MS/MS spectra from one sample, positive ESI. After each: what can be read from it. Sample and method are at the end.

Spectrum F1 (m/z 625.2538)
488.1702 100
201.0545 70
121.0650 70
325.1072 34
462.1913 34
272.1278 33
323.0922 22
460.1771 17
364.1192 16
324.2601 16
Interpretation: Likely formula C36H36N2O8 ([M+H]+, ion C36H37N2O8+). (p = 0.97). Observed at 5.9 min.
Structure candidates for C36H36N2O8 [M+H]+, most likely first: Cannabisin D, COc1cc(C2c3cc(O)c(OC)cc3C=C(C(=O)NCCc3ccc(O)cc3)C2C(=O)NCCc2ccc(O)cc2)ccc1O: 10%; Grossamide or its isomer, COc1cc(C2Oc3c(OC)cc(C=CC(=O)NCCc4ccc(O)cc4)cc3C2C(=O)NCCc2ccc(O)cc2)ccc1O: 9%; Heliotropamide, COc1cc(C=C2C(=O)N(CCc3ccc(O)cc3)C(c3ccc(O)c(OC)c3)C2C(=O)NCCc2ccc(O)cc2)ccc1O: 5%; COc1cc(C=C(C(=O)NCCc2ccc(O)cc2)C(=Cc2ccc(O)c(OC)c2)C(=O)NCCc2ccc(O)cc2)ccc1O: 5%; COc1cc(C2c3cc(O)c(OC)cc3C(=CC(=O)NCCc3ccc(O)cc3)C2C(=O)NCCc2ccc(O)cc2)ccc1O: 5%; none of these: 66%

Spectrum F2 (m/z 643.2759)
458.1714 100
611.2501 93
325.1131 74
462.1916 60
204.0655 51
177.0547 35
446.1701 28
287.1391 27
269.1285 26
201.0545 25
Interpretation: Likely formula C35H38N4O8 ([M+H]+, ion C35H39N4O8+). Likely class: Tetrapyrroles and derivatives. (p = 0.97). Observed at 5.9 min.
Structure candidates for C35H38N4O8 [M+H]+, most likely first: Ep-PxB-6, C=CC1=C(C)C(=Cc2[nH]c(C3c4[nH]c(Cc5[nH]c(C=O)c(C)c5CCO)c(C)c4C(=O)C3C(=O)OC)c(CCC(=O)O)c2C)NC1=O: 29%; none of these: 71%

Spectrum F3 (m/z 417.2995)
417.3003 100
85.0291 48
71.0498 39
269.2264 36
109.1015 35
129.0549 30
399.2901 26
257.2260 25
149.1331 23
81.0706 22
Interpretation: The ion is C26H41O4+. (p = 0.99). Observed at 5.9 min.

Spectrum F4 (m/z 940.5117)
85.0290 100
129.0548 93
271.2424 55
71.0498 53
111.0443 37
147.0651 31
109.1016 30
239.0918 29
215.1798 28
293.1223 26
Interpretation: [M+NH4]+ of C44H74O20: Hexsose-deoxyHexose + Hexsose-deoxyHexose + C20H32, C=CC(C)(CCC=C(C)CCC=C(C)CCC=C(C)COC1OC(COC2OC(C)C(O)C(O)C2O)C(O)C(O)C1O)OC1OC(CO)C(OC2OC(C)C(O)C(O)C2O)C(O)C1O, or an isomer much like it. Likely class: Prenol lipids. (p = 0.96). Observed at 5.8 min.

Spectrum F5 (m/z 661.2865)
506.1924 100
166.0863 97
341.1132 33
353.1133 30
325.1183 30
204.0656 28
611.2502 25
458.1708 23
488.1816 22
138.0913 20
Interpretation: Likely formula C35H40N4O9 ([M+H]+, ion C35H41N4O9+). (p = 0.98). Observed at 5.9 min.

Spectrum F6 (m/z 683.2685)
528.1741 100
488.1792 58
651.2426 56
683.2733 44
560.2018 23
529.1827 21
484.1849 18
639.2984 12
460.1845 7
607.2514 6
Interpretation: Likely formula C35H40N4O9 ([M+Na]+, ion C35H40N4NaO9+). Likely class: Tetrapyrroles and derivatives. (p = 0.94). Observed at 5.8 min.

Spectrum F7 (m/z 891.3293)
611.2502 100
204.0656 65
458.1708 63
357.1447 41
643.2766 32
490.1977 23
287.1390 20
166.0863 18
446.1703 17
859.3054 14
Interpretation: Level 3: C44H50N4O16 | [M+H]+ | Ep-PxB-4 or isomer | C1(COC(=O)CC(=O)O)OC(OCCc2c(Cc3[nH]c4c(c3C)C(=O)C(C(=O)OC)C4c3[nH]c(C=C4NC(=O)C(C=C)=C4C)c(C)c3CCC(=O)O)[nH]c(C=O)c2C)C(O)C(O)C1O. Observed at 5.9 min.

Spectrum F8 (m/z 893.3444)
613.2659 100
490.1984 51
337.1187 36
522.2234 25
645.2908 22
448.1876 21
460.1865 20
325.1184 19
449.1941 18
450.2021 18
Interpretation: Likely formula C44H52N4O16 ([M+H]+, ion C44H53N4O16+). Likely class: Tetrapyrroles and derivatives. (p = 0.95). Observed at 5.8 min.
Structure candidates for C44H52N4O16 [M+H]+, most likely first: C=CC1=C(C)C(Cc2[nH]c(C3c4[nH]c(Cc5[nH]c(C=O)c(C)c5CCOC5OC(COC(=O)CC(=O)O)C(O)C(O)C5O)c(C)c4C(=O)C3C(=O)OC)c(CCC(=O)O)c2C)NC1=O (in silico): 17%; none of these: 83%

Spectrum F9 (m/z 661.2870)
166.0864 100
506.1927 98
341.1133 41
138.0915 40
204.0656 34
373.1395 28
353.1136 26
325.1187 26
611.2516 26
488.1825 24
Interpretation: Likely formula C35H40N4O9 ([M+H]+, ion C35H41N4O9+). (p = 0.97). Observed at 5.8 min.

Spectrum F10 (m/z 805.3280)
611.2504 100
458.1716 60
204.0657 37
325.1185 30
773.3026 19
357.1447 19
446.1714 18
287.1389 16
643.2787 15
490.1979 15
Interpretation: Ep-PxB-5, C41H48N4O13, [M+H]+, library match (level 2). SMILES OC1C(O)C(CO)OC(OCCc2c(Cc3[nH]c4c(c3C)C(=O)C(C(=O)OC)C4c3[nH]c(C=C4NC(=O)C(C=C)=C4C)c(C)c3CCC(=O)O)[nH]c(C=O)c2C)C1O Isomers are not excluded. Observed at 5.9 min.

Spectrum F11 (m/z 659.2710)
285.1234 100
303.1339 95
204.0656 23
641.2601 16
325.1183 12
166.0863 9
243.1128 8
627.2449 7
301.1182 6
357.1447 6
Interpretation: Likely formula C35H38N4O9 ([M+H]+, ion C35H39N4O9+). (p = 0.91). Observed at 5.9 min.
Structure candidates for C35H38N4O9 [M+H]+, most likely first: COC(=O)C1C(=O)c2c([nH]c(Cc3[nH]c(C=O)c(C)c3CCO)c2C)C1c1[nH]c(C=C2NC(=O)C(C3CO3)=C2C)c(C)c1CCC(=O)O (in silico): 20%; none of these: 80%

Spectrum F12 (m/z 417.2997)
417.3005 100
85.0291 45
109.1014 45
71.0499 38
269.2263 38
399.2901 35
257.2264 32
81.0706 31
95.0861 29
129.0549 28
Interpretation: The ion is C26H41O4+. (p = 0.99). Observed at 5.8 min.

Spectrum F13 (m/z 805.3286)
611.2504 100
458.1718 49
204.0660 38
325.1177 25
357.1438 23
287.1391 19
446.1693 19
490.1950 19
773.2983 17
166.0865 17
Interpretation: [M+H]+ of C41H48N4O13. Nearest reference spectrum Ep-PxB-5, C=CC1=C(C)C(=Cc2[nH]c(C3c4[nH]c(Cc5[nH]c(C=O)c(C)c5CCOC5OC(CO)C(O)C(O)C5O)c(C)c4C(=O)C3C(=O)OC)c(CCC(=O)O)c2C)NC1=O; the fit is partial, so an isomer is as likely. Observed at 5.8 min.

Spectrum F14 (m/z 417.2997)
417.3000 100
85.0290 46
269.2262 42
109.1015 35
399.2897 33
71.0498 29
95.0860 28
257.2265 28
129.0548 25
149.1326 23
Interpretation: The ion is C26H41O4+. (p = 0.99). Observed at 5.9 min.

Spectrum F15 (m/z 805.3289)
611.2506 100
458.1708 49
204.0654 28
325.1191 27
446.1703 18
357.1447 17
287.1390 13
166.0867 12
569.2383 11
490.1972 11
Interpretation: Tentative: Ep-PxB-5 (C41H48N4O13, [M+H]+), C(=O)(OC)C1C(=O)c2c([nH]c(Cc3[nH]c(C=O)c(C)c3CCOC3OC(CO)C(O)C(O)C3O)c2C)C1c1[nH]c(C=C2NC(=O)C(C=C)=C2C)c(C)c1CCC(=O)O, or a close isomer. Observed at 5.9 min.

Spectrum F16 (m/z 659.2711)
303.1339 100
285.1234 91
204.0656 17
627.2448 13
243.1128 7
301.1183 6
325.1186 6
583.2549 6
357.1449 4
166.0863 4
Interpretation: Likely formula C35H38N4O9 ([M+H]+, ion C35H39N4O9+). Likely class: Tetrapyrroles and derivatives. (p = 0.91). Observed at 5.8 min.
Structure candidates for C35H38N4O9 [M+H]+, most likely first: COC(=O)C1C(=O)c2c([nH]c(Cc3[nH]c(C=O)c(C)c3CCO)c2C)C1c1[nH]c(C=C2NC(=O)C(C3CO3)=C2C)c(C)c1CCC(=O)O (in silico): 20%; none of these: 80%

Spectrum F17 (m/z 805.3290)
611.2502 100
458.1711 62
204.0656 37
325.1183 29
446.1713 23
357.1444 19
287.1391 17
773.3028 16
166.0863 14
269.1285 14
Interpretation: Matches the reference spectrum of Ep-PxB-5. Formula C41H48N4O13, ion [M+H]+, structure c1(Cc2[nH]c3c(c2C)C(=O)C(C(=O)OC)C3c2[nH]c(C=C3NC(=O)C(C=C)=C3C)c(C)c2CCC(=O)O)[nH]c(C=O)c(C)c1CCOC1OC(CO)C(O)C(O)C1O. No standard was run, so an isomer is possible. Observed at 5.8 min.

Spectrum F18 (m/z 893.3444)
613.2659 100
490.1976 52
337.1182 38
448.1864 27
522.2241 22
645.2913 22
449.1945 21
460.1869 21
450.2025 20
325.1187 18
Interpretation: Likely formula C44H52N4O16 ([M+H]+, ion C44H53N4O16+). Likely class: Tetrapyrroles and derivatives. (p = 0.96). Observed at 5.8 min.
Structure candidates for C44H52N4O16 [M+H]+, most likely first: C=CC1=C(C)C(Cc2[nH]c(C3c4[nH]c(Cc5[nH]c(C=O)c(C)c5CCOC5OC(COC(=O)CC(=O)O)C(O)C(O)C5O)c(C)c4C(=O)C3C(=O)OC)c(CCC(=O)O)c2C)NC1=O (in silico): 17%; none of these: 83%

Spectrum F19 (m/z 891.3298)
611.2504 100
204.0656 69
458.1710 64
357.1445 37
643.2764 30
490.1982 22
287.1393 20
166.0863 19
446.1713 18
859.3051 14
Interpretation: Formula C44H50N4O16, ion [M+H]+. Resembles Ep-PxB-4 (COC(=O)C1C(=O)c2c([nH]c(Cc3[nH]c(C=O)c(C)c3CCOC3OC(COC(=O)CC(=O)O)C(O)C(O)C3O)c2C)C1c1[nH]c(C=C2NC(=O)C(C=C)=C2C)c(C)c1CCC(=O)O) but not peak for peak; possibly an isomer. Observed at 5.9 min.

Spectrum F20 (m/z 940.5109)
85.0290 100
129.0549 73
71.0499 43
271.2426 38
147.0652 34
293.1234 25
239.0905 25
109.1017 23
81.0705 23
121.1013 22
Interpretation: [M+NH4]+ of C44H74O20: Hexsose-deoxyHexose + Hexsose-deoxyHexose + C20H32, C=CC(C)(CCC=C(C)CCC=C(C)CCC=C(C)COC1OC(COC2OC(C)C(O)C(O)C2O)C(O)C(O)C1O)OC1OC(CO)C(OC2OC(C)C(O)C(O)C2O)C(O)C1O, or an isomer much like it. Likely class: Prenol lipids. (p = 0.96). Observed at 5.8 min.

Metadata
Organism listed for the study: Viridiplantae
Instrument: Orbitrap Fusion
Run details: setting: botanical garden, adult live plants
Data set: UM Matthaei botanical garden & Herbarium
